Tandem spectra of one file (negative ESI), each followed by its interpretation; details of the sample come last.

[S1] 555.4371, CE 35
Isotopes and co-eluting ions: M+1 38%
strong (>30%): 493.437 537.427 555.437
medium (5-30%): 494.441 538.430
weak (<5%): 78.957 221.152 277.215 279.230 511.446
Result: Level 4: C31H59N2O6-. Retention 99 s.

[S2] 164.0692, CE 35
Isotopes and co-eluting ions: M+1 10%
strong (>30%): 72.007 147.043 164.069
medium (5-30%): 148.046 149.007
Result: C7H9F3N- fits the precursor and fragments; [M-H]- of C7H10F3N. Structure not assigned. Retention 281 s.

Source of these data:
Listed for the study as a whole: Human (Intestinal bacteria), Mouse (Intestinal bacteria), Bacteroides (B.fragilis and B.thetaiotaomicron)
Instrument: Thermo Q-Exactive HF
This injection: treatment: 13C-labelled inulin tracer; material: microbial cells; method: HILIC-HRMS; time: 24 h
Data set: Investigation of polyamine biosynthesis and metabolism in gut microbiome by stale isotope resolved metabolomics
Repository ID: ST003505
